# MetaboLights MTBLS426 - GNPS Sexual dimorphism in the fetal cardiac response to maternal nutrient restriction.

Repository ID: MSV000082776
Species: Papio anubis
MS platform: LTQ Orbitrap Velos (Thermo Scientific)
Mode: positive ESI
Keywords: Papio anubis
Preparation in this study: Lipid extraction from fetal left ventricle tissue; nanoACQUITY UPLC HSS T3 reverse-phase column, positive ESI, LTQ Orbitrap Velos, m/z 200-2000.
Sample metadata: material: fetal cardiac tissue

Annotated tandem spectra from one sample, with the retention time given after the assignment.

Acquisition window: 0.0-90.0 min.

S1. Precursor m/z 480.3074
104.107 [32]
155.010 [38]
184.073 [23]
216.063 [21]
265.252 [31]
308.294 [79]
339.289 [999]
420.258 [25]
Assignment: LPE 18:1, C23H46NO7P, [M+H]+; lysophosphatidylethanolamine by its class-specific fragments. RT 1238 s.
Peak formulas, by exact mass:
- m/z 339.289 C21H39O3+
- m/z 308.294 C20H38NO+

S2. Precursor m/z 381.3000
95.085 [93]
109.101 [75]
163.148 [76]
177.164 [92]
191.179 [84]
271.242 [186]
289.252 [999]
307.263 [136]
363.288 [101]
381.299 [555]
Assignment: Ion C23H41O4+, likely [M+H]+ of C23H40O4; structure open. Likely class: Glycerolipids. Estimated probability 0.95. RT 1392 s.
Peak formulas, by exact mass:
- m/z 381.299 C23H41O4+ (precursor)
- m/z 363.288 C23H39O3+ (loss of H2O)
- m/z 307.263 C20H35O2+ (loss of C3H6O2)
- m/z 289.252 C20H33O+ (loss of C3H8O3)
- m/z 271.242 C20H31+
- m/z 191.179 C14H23+
- m/z 177.164 C13H21+
- m/z 163.148 C12H19+
- m/z 109.101 C8H13+
- m/z 95.085 C7H11+

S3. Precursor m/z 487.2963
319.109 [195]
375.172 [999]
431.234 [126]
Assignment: Ion C29H44O4P+, likely [M+H]+ of C29H43O4P; structure open. Likely class: Organic phosphoric acids and derivatives. Estimated probability 0.94. RT 909 s.
Possible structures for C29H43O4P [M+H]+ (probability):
- CC(C)(C)c1cc2c(c(C(C)(C)C)c1)OP(=O)(O)Oc1c(cc(C(C)(C)C)cc1C(C)(C)C)C2 0.33
- CC(C)(C)c1ccc2c(C(C)(C)C)c1Cc1c(C(C)(C)C)ccc(c1C(C)(C)C)OP(=O)(O)O2 0.04
- COP1(=O)Oc2c(cc(C(C)(C)C)cc2C(C)(C)C)-c2cc(C(C)(C)C)cc(C(C)(C)C)c2O1 0.04
- CC(C)(C)c1cc2c(c(C(C)(C)C)c1)Cc1c(cc(C(C)(C)C)cc1C(C)(C)C)OP(=O)(O)O2 0.04
- something else 0.55
Peak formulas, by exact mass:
- m/z 431.234 C25H36O4P+ (loss of C4H8)
- m/z 375.172 C21H28O4P+
- m/z 319.109 C17H20O4P+

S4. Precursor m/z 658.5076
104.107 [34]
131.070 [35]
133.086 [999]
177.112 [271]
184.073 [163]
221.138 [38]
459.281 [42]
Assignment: Ion C33H72NO11+, likely [M+NH4]+ of C33H68O11; structure open. Likely class: Organooxygen compounds. Estimated probability 0.94. RT 1157 s.
Possible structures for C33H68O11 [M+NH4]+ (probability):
- CC(C)CCCCCCCCCCOCCOCCOCCOCCOCCOCCOCCOCCOCCOCCO 0.24
- C13-Alcohol-10-ethoxylate, CCCCCCCCCCCCCOCCOCCOCCOCCOCCOCCOCCOCCOCCOCCO 0.20
- something else 0.56
Peak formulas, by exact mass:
- m/z 459.281 C20H43O11+
- m/z 184.073 C9H12O4+•
- m/z 177.112 C8H17O4+
- m/z 133.086 C6H13O3+

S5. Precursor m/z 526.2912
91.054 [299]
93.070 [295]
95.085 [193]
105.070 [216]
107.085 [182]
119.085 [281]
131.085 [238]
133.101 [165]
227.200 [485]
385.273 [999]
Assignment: lysophosphatidylethanolamine; LPE 22:6; C27H44NO7P; [M+H]+. RT 913 s.
Peak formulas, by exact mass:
- m/z 385.273 C25H37O3+
- m/z 227.200 C14H27O2+
- m/z 133.101 C10H13+
- m/z 131.085 C10H11+
- m/z 119.085 C9H11+
- m/z 107.085 C8H11+
- m/z 105.070 C8H9+
- m/z 95.085 C7H11+
- m/z 93.070 C7H9+
- m/z 91.054 C7H7+

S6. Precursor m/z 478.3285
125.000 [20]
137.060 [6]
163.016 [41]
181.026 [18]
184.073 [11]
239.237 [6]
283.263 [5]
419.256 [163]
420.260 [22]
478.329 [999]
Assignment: The ion is C24H49NO6P+. Likely class: Glycerophospholipids. Estimated probability 0.99. RT 1137 s.
Peak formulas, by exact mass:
- m/z 478.329 C24H49NO6P+ (precursor)
- m/z 419.256 C21H40O6P+ (loss of C3H9N)
- m/z 184.073 C5H15NO4P+
- m/z 181.026 C5H10O5P+
- m/z 163.016 C5H8O4P+
- m/z 125.000 C2H6O4P+

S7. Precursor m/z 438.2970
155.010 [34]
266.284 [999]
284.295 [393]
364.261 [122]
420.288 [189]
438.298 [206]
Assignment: LPE O-16:1, C21H44NO6P, [M+H]+ (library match). RT 1281 s.
Peak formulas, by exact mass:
- m/z 438.298 C21H45NO6P+ (precursor)
- m/z 420.288 C21H43NO5P+ (loss of H2O)
- m/z 364.261 C18H39NO4P+ (loss of C3H6O2)
- m/z 284.295 C18H38NO+
- m/z 266.284 C18H36N+
- m/z 155.010 C3H8O5P+

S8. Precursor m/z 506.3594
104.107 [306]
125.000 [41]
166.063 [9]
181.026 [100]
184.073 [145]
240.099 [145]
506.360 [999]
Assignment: Lipid LPC O-18:2 (C26H52NO6P, [M+H]+); chains and positions are not fixed. Estimated probability 0.94. RT 1315 s.
Peak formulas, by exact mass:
- m/z 506.360 C26H53NO6P+ (precursor)
- m/z 240.099 C8H19NO5P+
- m/z 184.073 C5H15NO4P+
- m/z 181.026 C5H10O5P+
- m/z 125.000 C2H6O4P+
- m/z 104.107 C5H14NO+

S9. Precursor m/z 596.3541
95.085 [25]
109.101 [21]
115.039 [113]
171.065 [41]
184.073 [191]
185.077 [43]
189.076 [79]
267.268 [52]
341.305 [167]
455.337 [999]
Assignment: The ion is C28H55NO10P+. Likely class: Glycerophospholipids. Estimated probability 0.98. RT 1243 s.
Peak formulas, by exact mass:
- m/z 455.337 C26H47O6+
- m/z 341.305 C21H41O3+
- m/z 267.268 C18H35O+
- m/z 189.076 C8H13O5+
- m/z 184.073 C5H15NO4P+
- m/z 171.065 C8H11O4+
- m/z 115.039 C5H7O3+

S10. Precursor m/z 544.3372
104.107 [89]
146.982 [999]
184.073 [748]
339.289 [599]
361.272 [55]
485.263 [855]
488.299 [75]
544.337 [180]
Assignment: Ion C26H52NNaO7P+, likely [M+Na]+ of C26H52NO7P; structure open. Likely class: Glycerophospholipids. Estimated probability 0.98. RT 1162 s.
Peak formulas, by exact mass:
- m/z 544.337 C26H52NNaO7P+ (precursor)
- m/z 485.263 C23H43NaO7P+ (loss of C3H9N)
- m/z 339.289 C21H39O3+
- m/z 146.982 C2H5NaO4P+
- m/z 104.107 C5H14NO+

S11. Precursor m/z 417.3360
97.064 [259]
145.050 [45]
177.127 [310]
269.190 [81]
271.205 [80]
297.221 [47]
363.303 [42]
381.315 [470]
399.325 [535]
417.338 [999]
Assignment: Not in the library, but it fragments like 7-alpha-hydroxy-4-cholesten-3-one (CC(C)CCCC(C)C1CCC2C3C(O)CC4=CC(=O)CCC4(C)C3CCC12C) offset by +15.9949 = +O. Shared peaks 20, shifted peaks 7. That gives C27H44O3 ([M+H]+). The scaffold is a hypothesis. RT 925 s.
Peak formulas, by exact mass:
- m/z 417.338 C27H45O3+ (precursor)
- m/z 399.325 C27H43O2+ (loss of H2O)
- m/z 381.315 C27H41O+ (loss of 2 H2O)
- m/z 271.205 C19H27O+
- m/z 177.127 C12H17O+
- m/z 97.064 C6H9O+

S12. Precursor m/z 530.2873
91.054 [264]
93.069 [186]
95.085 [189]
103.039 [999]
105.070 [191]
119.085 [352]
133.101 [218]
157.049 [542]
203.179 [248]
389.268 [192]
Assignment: Ion C26H45NO8P+, likely [M+H]+ of C26H44NO8P; structure open. Estimated probability 0.98. RT 999 s.
Possible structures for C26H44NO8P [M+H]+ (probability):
- CCCCCC=CCC=CCC=CCC=CCCCC(=O)OCC(COP(=O)(O)OCCN)OC=O (in silico) 0.07
- CCCCCC=CCC=CCC=CCC=CCCCC(=O)OC(COC=O)COP(=O)(O)OCCN (in silico) 0.06
- something else 0.87
Peak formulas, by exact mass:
- m/z 389.268 C24H37O4+
- m/z 203.179 C15H23+
- m/z 157.049 C7H9O4+
- m/z 133.101 C10H13+
- m/z 119.085 C9H11+
- m/z 105.070 C8H9+
- m/z 103.039 C4H7O3+
- m/z 95.085 C7H11+
- m/z 93.069 C7H9+
- m/z 91.054 C7H7+

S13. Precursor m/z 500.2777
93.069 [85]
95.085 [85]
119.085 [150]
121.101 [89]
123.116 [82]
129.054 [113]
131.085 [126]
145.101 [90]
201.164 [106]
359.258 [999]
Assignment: Fragments are those of a lysophosphatidylethanolamine. Mass fits LPE 20:5, C25H42NO7P, as [M+H]+. RT 785 s.
Peak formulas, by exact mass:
- m/z 359.258 C23H35O3+
- m/z 201.164 C15H21+
- m/z 145.101 C11H13+
- m/z 131.085 C10H11+
- m/z 129.054 C6H9O3+
- m/z 123.116 C9H15+
- m/z 121.101 C9H13+
- m/z 119.085 C9H11+
- m/z 95.085 C7H11+
- m/z 93.069 C7H9+

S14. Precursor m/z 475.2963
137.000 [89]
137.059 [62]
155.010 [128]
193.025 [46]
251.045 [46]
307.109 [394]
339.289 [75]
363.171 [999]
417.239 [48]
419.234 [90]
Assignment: Ion C28H44O4P+, likely [M+H]+ of C28H43O4P; structure open. Likely class: Organic phosphoric acids and derivatives. Estimated probability 0.95. RT 938 s.
Possible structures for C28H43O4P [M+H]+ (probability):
- bis(2,4-ditert-butylphenyl) hydrogen phosphate, CC(C)(C)c1ccc(OP(=O)(O)Oc2ccc(C(C)(C)C)cc2C(C)(C)C)c(C(C)(C)C)c1 0.34
- something else 0.66
Peak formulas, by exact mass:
- m/z 419.234 C24H36O4P+ (loss of C4H8)
- m/z 363.171 C20H28O4P+
- m/z 307.109 C16H20O4P+
- m/z 137.000 C3H6O4P+

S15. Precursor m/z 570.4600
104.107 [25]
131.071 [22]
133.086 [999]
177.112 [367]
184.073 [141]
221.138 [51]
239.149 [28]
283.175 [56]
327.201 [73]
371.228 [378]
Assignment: Ion C29H64NO9+, likely [M+NH4]+ of C29H60O9; structure open. Likely class: Organooxygen compounds. Estimated probability 0.91. RT 1183 s.
Possible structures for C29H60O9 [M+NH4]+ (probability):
- CCCCCCCCCCCC(C)OCCOCCOCCOCCOCCOCCOCCOCCO 0.27
- CCCCCCCCCCCCCOCCOCCOCCOCCOCCOCCOCCOCCO 0.18
- something else 0.55
Peak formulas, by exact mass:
- m/z 371.228 C16H35O9+
- m/z 327.201 C14H31O8+
- m/z 283.175 C12H27O7+
- m/z 221.138 C10H21O5+
- m/z 184.073 C9H12O4+•
- m/z 177.112 C8H17O4+
- m/z 133.086 C6H13O3+

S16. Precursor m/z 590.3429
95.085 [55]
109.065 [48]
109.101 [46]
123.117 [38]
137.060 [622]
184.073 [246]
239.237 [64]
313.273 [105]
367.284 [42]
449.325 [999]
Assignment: The ion is C29H53NO9P+. Likely class: Glycerophospholipids. Estimated probability 0.98. RT 1174 s.
Peak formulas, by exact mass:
- m/z 449.325 C27H45O5+
- m/z 367.284 C22H39O4+
- m/z 313.273 C19H37O3+
- m/z 239.237 C16H31O+
- m/z 184.073 C5H15NO4P+
- m/z 137.060 C8H9O2+
- m/z 109.101 C8H13+
- m/z 109.065 C7H9O+
- m/z 95.085 C7H11+

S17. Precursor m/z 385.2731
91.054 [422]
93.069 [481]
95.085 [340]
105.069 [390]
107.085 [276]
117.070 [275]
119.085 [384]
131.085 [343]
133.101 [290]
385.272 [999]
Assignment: The ion is C25H37O3+. Estimated probability 1.00. RT 932 s.
Peak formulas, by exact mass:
- m/z 385.272 C25H37O3+ (precursor)
- m/z 133.101 C10H13+
- m/z 131.085 C10H11+
- m/z 119.085 C9H11+
- m/z 117.070 C9H9+
- m/z 107.085 C8H11+
- m/z 105.069 C8H9+
- m/z 95.085 C7H11+
- m/z 93.069 C7H9+
- m/z 91.054 C7H7+

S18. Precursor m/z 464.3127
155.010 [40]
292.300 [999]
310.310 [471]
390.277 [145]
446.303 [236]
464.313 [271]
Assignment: Lipid LPE O-18:2 (C23H46NO6P, [M+H]+); chains and positions are not fixed. Estimated probability 0.95. RT 1332 s.
Peak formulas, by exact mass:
- m/z 464.313 C23H47NO6P+ (precursor)
- m/z 446.303 C23H45NO5P+ (loss of H2O)
- m/z 390.277 C20H41NO4P+ (loss of C3H6O2)
- m/z 310.310 C20H40NO+
- m/z 292.300 C20H38N+
- m/z 155.010 C3H8O5P+

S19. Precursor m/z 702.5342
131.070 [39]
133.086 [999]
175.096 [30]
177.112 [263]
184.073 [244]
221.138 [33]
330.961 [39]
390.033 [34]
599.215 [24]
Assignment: Ion C35H76NO12+, likely [M+NH4]+ of C35H72O12; structure open. Likely class: Organooxygen compounds. Estimated probability 0.94. RT 1133 s.
Possible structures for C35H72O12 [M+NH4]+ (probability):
- CCCCCCCCCCCCCOCCOCCOCCOCCOCCOCCOCCOCCOCCOCCOCCO 0.22
- CC(C)CCCCCCCCCCOCCOCCOCCOCCOCCOCCOCCOCCOCCOCCOCCO 0.11
- something else 0.67
Peak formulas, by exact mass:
- m/z 184.073 C9H12O4+•
- m/z 177.112 C8H17O4+
- m/z 133.086 C6H13O3+

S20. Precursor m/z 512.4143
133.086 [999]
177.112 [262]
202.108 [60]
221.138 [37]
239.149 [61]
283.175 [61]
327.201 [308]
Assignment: Ion C26H58NO8+, likely [M+NH4]+ of C26H54O8; structure open. Estimated probability 0.95. RT 1072 s.
Possible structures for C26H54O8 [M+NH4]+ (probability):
- Dodecylheptaglycol, CCCCCCCCCCCCOCCOCCOCCOCCOCCOCCOCCO 0.38
- CCCCCCCCCCC(C)OCCOCCOCCOCCOCCOCCOCCO (in silico) 0.04
- CCCCCCCC(CCCC)OCCOCCOCCOCCOCCOCCOCCO 0.04
- something else 0.54
Peak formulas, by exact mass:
- m/z 327.201 C14H31O8+
- m/z 283.175 C12H27O7+
- m/z 239.149 C10H23O6+
- m/z 202.108 C9H16NO4+
- m/z 177.112 C8H17O4+
- m/z 133.086 C6H13O3+

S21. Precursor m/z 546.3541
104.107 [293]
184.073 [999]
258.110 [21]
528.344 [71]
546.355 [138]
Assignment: Lipid: LPC 20:3 (C28H52NO7P, [M+H]+). RT 1101 s.
Peak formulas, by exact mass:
- m/z 546.355 C28H53NO7P+ (precursor)
- m/z 528.344 C28H51NO6P+ (loss of H2O)
- m/z 184.073 C5H15NO4P+
- m/z 104.107 C5H14NO+

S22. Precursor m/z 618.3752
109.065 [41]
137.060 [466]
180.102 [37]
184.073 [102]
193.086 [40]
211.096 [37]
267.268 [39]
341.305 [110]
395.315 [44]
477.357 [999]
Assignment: The ion is C31H57NO9P+. Likely class: Glycerophospholipids. Estimated probability 0.96. RT 1408 s.
Peak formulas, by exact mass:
- m/z 477.357 C29H49O5+
- m/z 395.315 C24H43O4+
- m/z 341.305 C21H41O3+
- m/z 193.086 C11H13O3+
- m/z 184.073 C5H15NO4P+
- m/z 137.060 C8H9O2+
- m/z 109.065 C7H9O+

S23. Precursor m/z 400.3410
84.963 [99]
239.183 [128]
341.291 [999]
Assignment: The ion is C23H46NO4+. Estimated probability 1.00. RT 1153 s.

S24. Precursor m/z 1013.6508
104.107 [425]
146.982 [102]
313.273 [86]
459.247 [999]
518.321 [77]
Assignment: The ion is C48H100N2NaO14P2+. Estimated probability 0.99. RT 1148 s.
Peak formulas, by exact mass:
- m/z 146.982 C2H5NaO4P+
- m/z 104.107 C5H14NO+

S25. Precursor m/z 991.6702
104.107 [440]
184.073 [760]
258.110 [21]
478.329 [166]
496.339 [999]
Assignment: The ion is C48H101N2O14P2+. Likely class: Glycerophospholipids. Estimated probability 0.99. RT 1144 s.
Peak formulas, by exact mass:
- m/z 184.073 C5H15NO4P+
- m/z 104.107 C5H14NO+

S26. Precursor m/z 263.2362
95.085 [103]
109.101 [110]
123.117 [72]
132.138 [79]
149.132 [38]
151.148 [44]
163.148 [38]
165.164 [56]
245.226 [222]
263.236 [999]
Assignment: The ion is C18H31O+. Likely class: Fatty Acyls. Estimated probability 1.00. RT 1318 s.
Peak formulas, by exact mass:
- m/z 263.236 C18H31O+ (precursor)
- m/z 245.226 C18H29+ (loss of H2O)
- m/z 165.164 C12H21+ (loss of C6H10O)
- m/z 163.148 C12H19+
- m/z 151.148 C11H19+
- m/z 149.132 C11H17+
- m/z 123.117 C9H15+
- m/z 109.101 C8H13+
- m/z 95.085 C7H11+

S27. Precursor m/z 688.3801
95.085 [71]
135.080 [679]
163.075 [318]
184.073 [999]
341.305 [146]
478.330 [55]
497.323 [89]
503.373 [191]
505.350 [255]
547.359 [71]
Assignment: The ion is C34H59NO11P+. Estimated probability 0.99. RT 1207 s.
Peak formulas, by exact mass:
- m/z 505.350 C30H49O6+
- m/z 503.373 C31H51O5+
- m/z 341.305 C21H41O3+
- m/z 184.073 C5H15NO4P+
- m/z 163.075 C10H11O2+
- m/z 135.080 C9H11O+
- m/z 95.085 C7H11+

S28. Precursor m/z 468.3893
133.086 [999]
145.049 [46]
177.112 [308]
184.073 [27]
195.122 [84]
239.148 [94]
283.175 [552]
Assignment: Ion C24H54NO7+, likely [M+NH4]+ of C24H50O7; structure open. Likely class: Organooxygen compounds. Estimated probability 0.96. RT 1095 s.
Possible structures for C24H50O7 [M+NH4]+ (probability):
- Hexaethylene glycol monododecyl ether, CCCCCCCCCCCCOCCOCCOCCOCCOCCOCCO 0.30
- CCCCCCCCCCC(C)OCCOCCOCCOCCOCCOCCO (in silico) 0.07
- CC(C)CC(C)CC(CC(C)C)OCCOCCOCCOCCOCCOCCO 0.07
- something else 0.56
Peak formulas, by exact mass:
- m/z 283.175 C12H27O7+
- m/z 239.148 C10H23O6+
- m/z 195.122 C8H19O5+
- m/z 145.049 C6H9O4+
